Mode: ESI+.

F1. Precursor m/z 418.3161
81.0699 2
84.0445 3
87.0441 5 C4H7O2+
95.0856 5 C7H11+
98.0599 5 C5H8NO+
102.0551 5 C4H8NO2+
109.1015 2
126.0548 8 C6H8NO2+
128.0706 30 C6H10NO2+
144.0657 4 C6H10NO3+
146.0812 100 C6H12NO3+
202.1078 6 C9H16NO4+
280.2631 7 C18H34NO+ (C4H10O5 lost)
298.2737 7 C18H36NO2+ (C4H8O4 lost)
316.2846 19 C18H38NO3+ (C4H6O3 lost)
382.2968 9 C22H40NO4+ (2 H2O lost)
400.3050 19 C22H42NO5+ (H2O lost)
418.3170 50 C22H44NO6+ precursor
-> Ion formula C22H44NO6+; adduct and structure open. (p = 0.97). Elutes at 271 s.

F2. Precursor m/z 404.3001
81.0700 8 C6H9+
86.0601 28 C4H8NO+
93.0697 9 C7H9+
95.0854 9 C7H11+
109.1012 27 C8H13+
130.0498 18 C5H8NO3+
132.0656 100 C5H10NO3+
134.0604 14 C8H8NO+
151.0864 9
173.1172 16 C9H17O3+
188.0913 10 C8H14NO4+
198.1276 16 C14H16N+
229.1434 41 C12H21O4+ (C9H21NO2 lost)
277.2159 9 C18H29O2+ (C3H13NO4 lost)
340.2850 9 C20H38NO3+ (CH2O2 + H2O lost)
368.2814 13 C21H38NO4+ (2 H2O lost)
386.2919 17 C21H40NO5+ (H2O lost)
404.2999 12 C21H42NO6+ precursor
-> C21H42NO6+; most likely C21H41NO6 as [M+H]+. No structure assigned. (p = 0.92). Elutes at 272 s.

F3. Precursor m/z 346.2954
81.0701 5 C6H9+
83.0855 3
84.0808 3
86.0600 6 C4H8NO+
95.0856 5 C7H11+
107.0855 3
109.1013 5 C8H13+
112.0757 22 C6H10NO+
114.0550 3
116.0706 4
130.0863 100 C6H12NO2+
132.0654 3
209.1176 3
280.2630 5 C18H34NO+ (CH6O3 lost)
292.2630 8 C19H34NO+ (3 H2O lost)
310.2733 15 C19H36NO2+ (2 H2O lost)
328.2845 15 C19H38NO3+ (H2O lost)
346.2955 14 C19H40NO4+ precursor
-> C19H40NO4+; most likely C19H39NO4 as [M+H]+. No structure assigned. (p = 0.92). Elutes at 276 s.

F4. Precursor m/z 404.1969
130.0651 18 C9H8N+
134.0600 80 C8H8NO+
151.0867 58 C8H11N2O+
162.0552 20 C9H8NO2+
170.0599 12 C11H8NO+
184.1121 20 C13H14N+
198.1278 100 C14H16N+
201.0654 12 C11H9N2O2+
236.1066 12 C16H14NO+ (C8H12N2O2 lost)
263.1179 16 C17H15N2O+ (C7H11NO2 lost)
275.1177 18 C18H15N2O+ (C6H11NO2 lost)
291.1130 17 C18H15N2O2+ (C6H11NO lost)
318.1234 30 C19H16N3O2+ (C5H10O lost)
319.1075 40 C19H15N2O3+ (C5H11N lost)
330.1245 14 C20H16N3O2+ (C4H10O lost)
359.1747 9 C23H23N2O2+ (CH3NO lost)
386.1870 11 C24H24N3O2+ (H2O lost)
387.1712 21 C24H23N2O3+ (NH3 lost)
-> C24H26N3O3+; most likely C24H25N3O3 as [M+H]+. No structure assigned. (p = 0.99). Elutes at 276 s.
Chance of each structure for C24H25N3O3 [M+H]+: C=CC(C)(C)C12CC3(O)C(=O)N(C)c4ccccc4C(=O)N3C1Nc1ccccc12 0.12; CC(C)=CCn1cc(CC2(O)NC(=O)c3ccccc3N(C)C2=O)c2ccccc21 (in silico) 0.03; something else 0.85

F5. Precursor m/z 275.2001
81.0701 4 C6H9+ (C12H18O2 lost)
85.0649 9 C5H9O+ (C13H18O lost)
91.0541 4 C7H7+ (C11H20O2 lost)
93.0700 5 C7H9+ (C11H18O2 lost)
105.0698 11 C8H9+ (C10H18O2 lost)
107.0489 8 C7H7O+ (C11H20O lost)
107.0855 5 C8H11+ (C10H16O2 lost)
119.0854 8 C9H11+ (C9H16O2 lost)
121.1013 19 C9H13+ (C9H14O2 lost)
133.1010 18 C10H13+ (C8H14O2 lost)
145.1011 9 C11H13+ (C7H14O2 lost)
147.1165 8 C11H15+ (C7H12O2 lost)
149.0961 4 C10H13O+ (C8H14O lost)
159.1172 8 C12H15+ (C6H12O2 lost)
199.1481 14 C15H19+ (C3H8O2 lost)
239.1797 11 C18H23+ (2 H2O lost)
257.1906 19 C18H25O+ (H2O lost)
275.2000 100 C18H27O2+ precursor
-> Ion formula C18H27O2+; adduct and structure open. (p = 1.00). Elutes at 278 s.

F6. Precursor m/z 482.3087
143.0319 8 C4H8NaO4+
210.0740 3 C8H13NNaO4+
320.2561 18 C18H35NNaO2+ (C6H10O5 lost)
362.2670 60
392.2765 7 C21H39NNaO4+ (C3H6O3 lost)
446.2873 9
482.3091 100 C24H45NNaO7+ precursor
-> Ion formula C24H45NNaO7+; adduct and structure open. This ion alone may not settle the call. (p = 0.94). Elutes at 279 s.

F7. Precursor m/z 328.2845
79.0543 32 C6H7+
81.0701 32 C6H9+
83.0857 17 C6H11+
91.0541 23 C7H7+
93.0699 42 C7H9+
95.0854 33 C7H11+
105.0698 22 C8H9+
107.0855 41 C8H11+
109.1011 48 C8H13+
119.0856 26 C9H11+
121.1012 32 C9H13+
133.1011 20 C10H13+ (C9H25NO3 lost)
137.0962 20 C9H13O+ (C10H25NO2 lost)
173.1172 26 C9H17O3+ (C10H21N lost)
275.2010 24
296.2570 26 C18H34NO2+ (CH4O lost)
310.2732 34 C19H36NO2+ (H2O lost)
328.2846 100 C19H38NO3+ precursor
-> Ion formula C19H38NO3+; adduct and structure open. (p = 0.98). Elutes at 279 s.

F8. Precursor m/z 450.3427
86.0603 5 C4H8NO+
102.0551 12 C4H8NO2+
116.0708 25 C5H10NO2+
118.0865 11 C5H12NO2+
132.0657 12 C5H10NO3+
140.0688 5
146.0815 5 C6H12NO3+
156.0660 6 C7H10NO3+
158.0817 11 C7H12NO3+
176.0918 67 C7H14NO4+
324.2899 11 C20H38NO2+ (C3H10O5 lost)
342.3008 13 C20H40NO3+ (C3H8O4 lost)
354.3036 6
372.3108 10 C21H42NO4+ (C2H6O3 lost)
396.3124 6 C23H42NO4+ (3 H2O lost)
414.3228 19 C23H44NO5+ (2 H2O lost)
432.3319 58 C23H46NO6+ (H2O lost)
450.3436 100 C23H48NO7+ precursor
-> C23H48NO7+; most likely C23H47NO7 as [M+H]+. No structure assigned. (p = 0.77). Elutes at 281 s.

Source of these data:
Organism: Zea mays, Bacillus subtilis
Acquired on: Q-Exactive
Preparation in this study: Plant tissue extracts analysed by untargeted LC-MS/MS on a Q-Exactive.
Time: time point T4
Material: seed
Study: Corn Time Laps II
Tags: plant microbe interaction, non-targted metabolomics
